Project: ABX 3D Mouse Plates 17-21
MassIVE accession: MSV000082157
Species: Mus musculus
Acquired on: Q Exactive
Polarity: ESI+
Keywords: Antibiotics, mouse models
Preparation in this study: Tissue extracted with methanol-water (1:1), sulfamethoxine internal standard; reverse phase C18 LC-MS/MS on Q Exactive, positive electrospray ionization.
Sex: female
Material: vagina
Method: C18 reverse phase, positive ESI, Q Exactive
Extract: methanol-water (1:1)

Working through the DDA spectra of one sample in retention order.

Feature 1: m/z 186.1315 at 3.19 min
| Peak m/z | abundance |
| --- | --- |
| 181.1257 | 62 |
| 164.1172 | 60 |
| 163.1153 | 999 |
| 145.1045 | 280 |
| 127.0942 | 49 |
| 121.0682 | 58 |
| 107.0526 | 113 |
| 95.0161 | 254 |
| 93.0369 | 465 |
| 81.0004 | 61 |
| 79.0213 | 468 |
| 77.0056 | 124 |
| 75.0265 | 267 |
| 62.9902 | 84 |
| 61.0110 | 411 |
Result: Not annotated.

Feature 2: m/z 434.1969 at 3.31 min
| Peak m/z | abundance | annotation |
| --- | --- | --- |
| 359.1644 | 121 | C16H27N2O5S+ (C2H5NO2 lost) |
| 305.1536 | 50 | C13H25N2O4S+ |
| 287.1426 | 798 | C13H23N2O3S+ |
| 233.0593 | 69 |  |
| 202.1263 | 230 | C10H20NOS+ |
| 184.1171 | 72 |  |
| 179.0488 | 415 |  |
| 162.0223 | 389 | C5H8NO3S+ |
| 159.0842 | 999 | C8H15OS+ |
| 144.0112 | 85 | C5H6NO2S+ |
| 130.0499 | 72 | C5H8NO3+ |
| 129.0660 | 54 | C5H9N2O2+ |
| 127.1120 | 257 | C8H15O+ |
| 126.1278 | 49 | C8H16N+ |
| 116.0171 | 62 | C4H6NOS+ |
| 109.1014 | 73 | C8H13+ |
| 99.0807 | 155 | C6H11O+ |
| 97.1013 | 44 | C7H13+ |
| 84.0447 | 56 | C4H6NO+ |
| 76.0219 | 337 | C2H6NS+ |
| 71.0861 | 54 | C5H11+ |
Result: C18H32N3O7S+; most likely C18H31N3O7S as [M+H]+. No structure assigned. Class: Carboxylic acids and derivatives.
Ranked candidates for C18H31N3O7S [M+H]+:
  CCCCCC(=O)CCSCC(NC(=O)CCC(N)C(=O)O)C(=O)NCC(=O)O (in silico): 0.21
  not listed: 0.79

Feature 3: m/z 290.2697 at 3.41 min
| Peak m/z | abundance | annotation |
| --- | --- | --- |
| 290.2691 | 999 | C16H36NO3+ precursor |
| 272.2590 | 306 | C16H34NO2+ (H2O lost) |
| 254.2497 | 37 |  |
| 248.9015 | 39 |  |
| 171.0140 | 72 |  |
| 152.1573 | 33 |  |
| 141.8689 | 32 |  |
| 127.9982 | 34 |  |
| 102.0914 | 33 |  |
| 88.0760 | 33 |  |
Result: The ion is C16H36NO3+.

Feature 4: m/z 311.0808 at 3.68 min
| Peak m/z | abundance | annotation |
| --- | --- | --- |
| 311.0811 | 999 | C12H15N4O4S+ precursor |
| 245.1037 | 171 | C12H13N4O2+ (H2O2S lost) |
| 218.0236 | 122 | C6H8N3O4S+ (C6H7N lost) |
| 156.0772 | 819 | C6H10N3O2+ |
| 156.0117 | 675 | C6H6NO2S+ |
| 155.0692 | 55 |  |
| 108.0446 | 358 | C6H6NO+ |
| 92.0496 | 50 | C6H6N+ |
| 68.0499 | 61 |  |
Result: Neutral formula C12H14N4O4S ([M+H]+); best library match Sulfadimethoxine, SMILES COc1cc(NS(=O)(=O)c2ccc(N)cc2)nc(OC)n1. Ambiguous: Sulfadoxine (COc1ncnc(NS(=O)(=O)c2ccc(N)cc2)c1OC) fits too. Compound class: Benzenoids / Benzene and substituted derivatives.

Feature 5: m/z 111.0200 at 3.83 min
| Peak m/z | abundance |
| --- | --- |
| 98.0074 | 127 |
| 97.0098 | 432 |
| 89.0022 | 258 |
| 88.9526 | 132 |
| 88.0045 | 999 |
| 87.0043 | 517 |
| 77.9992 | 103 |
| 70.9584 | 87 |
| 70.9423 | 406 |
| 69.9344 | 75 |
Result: No annotation.

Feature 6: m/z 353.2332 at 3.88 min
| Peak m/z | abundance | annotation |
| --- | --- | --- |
| 353.2323 | 235 | C20H33O5+ precursor |
| 335.2211 | 59 | C20H31O4+ (H2O lost) |
| 317.2125 | 304 | C20H29O3+ (2 H2O lost) |
| 215.1441 | 85 |  |
| 191.1431 | 81 | C13H19O+ |
| 189.1643 | 324 | C14H21+ |
| 185.0969 | 125 | C13H13O+ |
| 182.0002 | 59 |  |
| 181.0865 | 254 | C10H13O3+ |
| 173.1324 | 96 | C13H17+ |
| 157.1018 | 115 | C12H13+ |
| 147.0808 | 95 | C10H11O+ |
| 147.0659 | 74 | C6H11O4+ |
| 145.1023 | 49 | C11H13+ |
| 133.1012 | 85 | C10H13+ |
| 129.0546 | 467 | C6H9O3+ |
| 121.0651 | 88 | C8H9O+ |
| 119.0858 | 232 | C9H11+ |
| 111.0443 | 999 | C6H7O2+ |
| 107.0860 | 66 | C8H11+ |
| 105.0705 | 66 | C8H9+ |
| 101.0599 | 794 | C5H9O2+ |
| 99.0809 | 197 | C6H11O+ |
| 95.0858 | 50 | C7H11+ |
| 93.0702 | 262 | C7H9+ |
| 91.0544 | 125 | C7H7+ |
| 90.9768 | 51 |  |
| 83.0496 | 264 | C5H7O+ |
| 81.0700 | 70 | C6H9+ |
| 79.0545 | 88 | C6H7+ |
| 71.0861 | 124 | C5H11+ |
| 71.0498 | 59 | C4H7O+ |
| 69.0704 | 219 | C5H9+ |
| 67.0547 | 67 | C5H7+ |
| 55.0549 | 314 | C4H7+ |
Result: The ion is C20H33O5+.

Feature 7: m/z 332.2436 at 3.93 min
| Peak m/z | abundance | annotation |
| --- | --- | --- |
| 332.2433 | 510 | C17H34NO5+ precursor |
| 103.0392 | 47 | C4H7O3+ |
| 85.0287 | 999 | C4H5O2+ |
| 60.0814 | 46 | C3H10N+ |
Result: Fragments are those of a acylcarnitine. Mass fits CAR 10:0;O, C17H33NO5, as [M+H]+.

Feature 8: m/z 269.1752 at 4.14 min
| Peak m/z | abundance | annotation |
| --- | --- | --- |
| 269.1746 | 704 | C15H25O4+ precursor |
| 255.9726 | 56 |  |
| 195.1384 | 215 | C12H19O2+ (C3H6O2 lost) |
| 159.1175 | 350 | C12H15+ |
| 149.1328 | 431 | C11H17+ |
| 135.1165 | 89 | C10H15+ |
| 133.1017 | 270 | C10H13+ |
| 131.0856 | 67 | C10H11+ |
| 121.1012 | 273 | C9H13+ |
| 117.0697 | 80 | C9H9+ |
| 111.0810 | 54 | C7H11O+ |
| 109.1011 | 58 | C8H13+ |
| 107.0857 | 285 | C8H11+ |
| 105.0701 | 78 | C8H9+ |
| 97.0649 | 251 | C6H9O+ |
| 95.0857 | 268 | C7H11+ |
| 93.0702 | 618 | C7H9+ |
| 91.0542 | 86 | C7H7+ |
| 83.0857 | 242 | C6H11+ |
| 83.0496 | 89 | C5H7O+ |
| 81.0701 | 999 | C6H9+ |
| 79.0545 | 311 | C6H7+ |
| 74.9318 | 53 |  |
| 69.0703 | 139 | C5H9+ |
| 67.0546 | 620 | C5H7+ |
| 57.0340 | 223 | C3H5O+ |
Result: The ion is C15H25O4+.

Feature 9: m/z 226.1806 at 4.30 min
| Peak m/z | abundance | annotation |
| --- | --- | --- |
| 226.1806 | 999 | C13H24NO2+ precursor |
| 220.9066 | 77 |  |
| 208.1698 | 74 |  |
| 198.1855 | 104 |  |
| 192.9117 | 44 |  |
| 190.1593 | 42 |  |
| 181.1781 | 59 |  |
| 181.1590 | 127 | C12H21O+ (CH3NO lost) |
| 180.1750 | 751 | C12H22N+ (CH2O2 lost) |
| 173.1329 | 99 |  |
| 163.1485 | 337 | C12H19+ (CH5NO2 lost) |
| 138.1278 | 57 | C9H16N+ (C4H8O2 lost) |
| 135.1171 | 48 | C10H15+ (C3H9NO2 lost) |
| 131.0858 | 54 |  |
| 125.0963 | 47 | C8H13O+ |
| 124.1122 | 77 | C8H14N+ |
| 121.1014 | 184 | C9H13+ |
| 114.0915 | 67 | C6H12NO+ |
| 111.0807 | 88 | C7H11O+ |
| 110.0969 | 46 | C7H12N+ |
| 109.1013 | 65 | C8H13+ |
| 107.0857 | 205 | C8H11+ |
| 100.0759 | 78 | C5H10NO+ |
| 97.1014 | 180 | C7H13+ |
| 97.0651 | 73 | C6H9O+ |
| 95.0857 | 253 | C7H11+ |
| 93.0701 | 99 | C7H9+ |
| 86.0603 | 42 |  |
| 83.0858 | 292 | C6H11+ |
| 81.0702 | 298 | C6H9+ |
| 79.0545 | 59 | C6H7+ |
| 71.0859 | 62 | C5H11+ |
| 69.0703 | 146 | C5H9+ |
| 67.0547 | 108 | C5H7+ |
| 57.0705 | 93 | C4H9+ |
| 55.0548 | 87 | C4H7+ |
Result: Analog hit: FA 13:1;O2 | [M+H-H2O]+ | delta -0.9840 | +HN -O. That gives C13H24NO2+. Likely change: O replaced by NH (such as acid to amide). The link is tentative.

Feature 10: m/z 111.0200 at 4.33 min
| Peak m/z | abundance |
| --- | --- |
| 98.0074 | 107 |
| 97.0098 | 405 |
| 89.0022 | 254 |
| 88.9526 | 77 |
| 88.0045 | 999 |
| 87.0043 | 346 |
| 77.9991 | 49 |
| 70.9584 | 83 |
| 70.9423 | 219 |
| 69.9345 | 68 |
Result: Unassigned.

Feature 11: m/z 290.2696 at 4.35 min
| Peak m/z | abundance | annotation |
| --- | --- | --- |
| 290.2693 | 999 | C16H36NO3+ precursor |
| 285.8530 | 27 |  |
| 272.2585 | 77 | C16H34NO2+ (H2O lost) |
| 241.9835 | 15 |  |
| 229.2349 | 29 |  |
| 228.2326 | 335 | C14H30NO+ (C2H6O2 lost) |
| 121.0284 | 14 |  |
| 118.0866 | 215 | C5H12NO2+ |
| 108.1073 | 14 |  |
| 106.0866 | 15 | C4H12NO2+ |
| 105.8884 | 18 |  |
| 102.0915 | 31 | C5H12NO+ |
| 88.0759 | 66 | C4H10NO+ |
| 87.0216 | 16 |  |
| 57.0705 | 15 | C4H9+ |
Result: The ion is C16H36NO3+.

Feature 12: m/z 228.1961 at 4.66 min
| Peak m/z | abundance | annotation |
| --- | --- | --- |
| 228.1963 | 146 | C13H26NO2+ precursor |
| 212.0659 | 124 |  |
| 211.1690 | 79 | C13H23O2+ (NH3 lost) |
| 210.1854 | 105 | C13H24NO+ (H2O lost) |
| 193.1589 | 245 | C13H21O+ (H2O + NH3 lost) |
| 176.1523 | 45 |  |
| 175.1485 | 591 | C13H19+ (2 H2O + NH3 lost) |
| 151.1482 | 94 | C11H19+ (C2H7NO2 lost) |
| 149.1328 | 90 | C11H17+ (C2H9NO2 lost) |
| 147.1169 | 123 | C11H15+ (C2H11NO2 lost) |
| 137.0961 | 90 |  |
| 135.1173 | 45 | C10H15+ (C3H11NO2 lost) |
| 133.1014 | 214 | C10H13+ (C3H13NO2 lost) |
| 123.1170 | 73 | C9H15+ |
| 123.0809 | 42 | C8H11O+ |
| 121.1015 | 49 | C9H13+ |
| 119.0859 | 180 | C9H11+ |
| 111.1172 | 47 | C8H15+ |
| 111.0808 | 131 | C7H11O+ |
| 109.1015 | 737 | C8H13+ |
| 107.0858 | 102 | C8H11+ |
| 105.0703 | 51 | C8H9+ |
| 97.1014 | 255 | C7H13+ |
| 97.0650 | 83 | C6H9O+ |
| 96.0891 | 56 |  |
| 95.0858 | 999 | C7H11+ |
| 93.0702 | 109 | C7H9+ |
| 85.0649 | 75 | C5H9O+ |
| 83.0859 | 406 | C6H11+ |
| 81.0702 | 459 | C6H9+ |
| 79.0547 | 53 | C6H7+ |
| 71.0498 | 49 | C4H7O+ |
| 69.0704 | 196 | C5H9+ |
| 67.0547 | 329 | C5H7+ |
| 55.0549 | 153 | C4H7+ |
Result: The ion is C13H26NO2+. Class: Fatty Acyls.

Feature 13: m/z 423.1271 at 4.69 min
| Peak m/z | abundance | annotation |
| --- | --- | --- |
| 423.1269 | 999 | C18H24NaO10+ precursor |
| 334.1344 | 56 |  |
| 333.1314 | 431 | C16H22NaO6+ (C2H2O4 lost) |
| 93.0700 | 77 | C7H9+ |
Result: C18H24NaO10+; most likely C18H24O10 as [M+Na]+. No structure assigned. Class: Carboxylic acids and derivatives.

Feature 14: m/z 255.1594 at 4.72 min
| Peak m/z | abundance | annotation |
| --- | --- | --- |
| 255.1592 | 90 | C14H23O4+ precursor |
| 196.1417 | 80 |  |
| 195.1383 | 999 | C12H19O2+ (C2H4O2 lost) |
| 193.1590 | 44 | C13H21O+ (CH2O3 lost) |
| 191.1434 | 46 | C13H19O+ (CH2O2 + H2O lost) |
| 167.1434 | 85 | C11H19O+ (C3H4O3 lost) |
| 151.1484 | 121 | C11H19+ |
| 149.1328 | 114 | C11H17+ |
| 139.0756 | 115 | C8H11O2+ |
| 137.0963 | 62 | C9H13O+ |
| 135.0807 | 40 | C9H11O+ |
| 125.0964 | 41 | C8H13O+ |
| 109.1014 | 174 | C8H13+ |
| 95.0857 | 45 | C7H11+ |
| 57.0705 | 87 | C4H9+ |
Result: The ion is C14H23O4+.

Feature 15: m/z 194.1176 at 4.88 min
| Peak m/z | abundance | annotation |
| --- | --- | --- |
| 194.1178 | 999 | C11H16NO2+ precursor |
| 148.9774 | 295 |  |
| 135.0443 | 565 | C8H7O2+ (C3H9N lost) |
| 130.9668 | 137 |  |
| 109.9588 | 54 |  |
| 95.0856 | 34 | C7H11+ (C4H5NO2 lost) |
| 58.0657 | 192 | C3H8N+ |
Result: The ion is C11H16NO2+.
Ranked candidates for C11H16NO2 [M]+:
  (4-carboxyphenyl)methyl-trimethylazanium, C[N+](C)(C)Cc1ccc(C(=O)O)cc1: 0.21
  not listed: 0.79

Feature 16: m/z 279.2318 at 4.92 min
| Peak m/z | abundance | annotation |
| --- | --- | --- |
| 279.2316 | 999 | C18H31O2+ precursor |
| 261.2224 | 151 | C18H29O+ (H2O lost) |
| 243.2109 | 42 | C18H27+ (2 H2O lost) |
| 221.1915 | 42 | C15H25O+ (C3H6O lost) |
| 195.1383 | 41 | C12H19O2+ (C6H12 lost) |
| 159.1171 | 52 |  |
| 149.1333 | 128 | C11H17+ |
| 147.1170 | 114 | C11H15+ |
| 145.1010 | 46 | C11H13+ |
| 137.1329 | 123 | C10H17+ |
| 135.1169 | 162 | C10H15+ |
| 133.1015 | 180 | C10H13+ |
| 127.1123 | 101 | C8H15O+ |
| 123.1168 | 191 | C9H15+ |
| 121.1013 | 163 | C9H13+ |
| 119.0859 | 102 | C9H11+ |
| 113.0960 | 192 | C7H13O+ |
| 109.1014 | 338 | C8H13+ |
| 107.0857 | 162 | C8H11+ |
| 99.0806 | 50 | C6H11O+ |
| 97.1013 | 105 | C7H13+ |
| 97.0648 | 44 | C6H9O+ |
| 95.0857 | 693 | C7H11+ |
| 95.0493 | 177 | C6H7O+ |
| 93.0700 | 182 | C7H9+ |
| 85.1015 | 186 | C6H13+ |
| 85.0650 | 40 | C5H9O+ |
| 83.0858 | 104 | C6H11+ |
| 81.0702 | 612 | C6H9+ |
| 81.0337 | 42 | C5H5O+ |
| 79.0546 | 108 | C6H7+ |
| 71.0860 | 45 | C5H11+ |
| 69.0704 | 133 | C5H9+ |
| 67.0547 | 425 | C5H7+ |
| 57.0704 | 175 | C4H9+ |
| 55.0548 | 84 | C4H7+ |
Result: The ion is C18H31O2+. Class: Fatty Acyls.

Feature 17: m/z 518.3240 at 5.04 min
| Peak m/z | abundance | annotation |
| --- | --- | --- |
| 518.3253 | 67 | C26H49NO7P+ precursor |
| 184.0738 | 999 | C5H15NO4P+ |
| 125.0001 | 67 | C2H6O4P+ |
| 104.1072 | 830 | C5H14NO+ |
| 86.0966 | 219 | C5H12N+ |
| 60.0813 | 74 | C3H10N+ |
Result: Lipid: LPC 18:3 (C26H48NO7P, [M+H]+). The chain is known only by its carbons and double bonds.

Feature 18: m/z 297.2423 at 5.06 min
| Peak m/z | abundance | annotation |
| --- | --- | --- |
| 297.2421 | 125 | C18H33O3+ precursor |
| 280.2346 | 132 |  |
| 279.2321 | 999 | C18H31O2+ (H2O lost) |
| 261.2218 | 305 | C18H29O+ (2 H2O lost) |
| 243.2117 | 128 | C18H27+ (3 H2O lost) |
| 203.1281 | 158 |  |
| 173.1324 | 94 |  |
| 169.1223 | 85 | C10H17O2+ |
| 153.1276 | 132 | C10H17O+ |
| 149.1328 | 190 | C11H17+ |
| 149.0963 | 90 | C10H13O+ |
| 147.1172 | 108 | C11H15+ |
| 139.1121 | 288 | C9H15O+ |
| 135.1170 | 407 | C10H15+ |
| 133.1013 | 240 | C10H13+ |
| 127.1119 | 379 | C8H15O+ |
| 123.1169 | 240 | C9H15+ |
| 121.1014 | 449 | C9H13+ |
| 119.0856 | 142 | C9H11+ |
| 113.0963 | 359 | C7H13O+ |
| 109.1014 | 516 | C8H13+ |
| 107.0857 | 232 | C8H11+ |
| 105.0702 | 91 | C8H9+ |
| 97.1013 | 159 | C7H13+ |
| 97.0649 | 160 | C6H9O+ |
| 95.0857 | 764 | C7H11+ |
| 93.0701 | 324 | C7H9+ |
| 85.1014 | 357 | C6H13+ |
| 85.0650 | 99 | C5H9O+ |
| 83.0858 | 153 | C6H11+ |
| 81.0702 | 809 | C6H9+ |
| 79.0545 | 130 | C6H7+ |
| 69.0703 | 378 | C5H9+ |
| 67.0547 | 455 | C5H7+ |
| 57.0705 | 693 | C4H9+ |
| 55.0548 | 124 | C4H7+ |
Result: The ion is C18H33O3+.
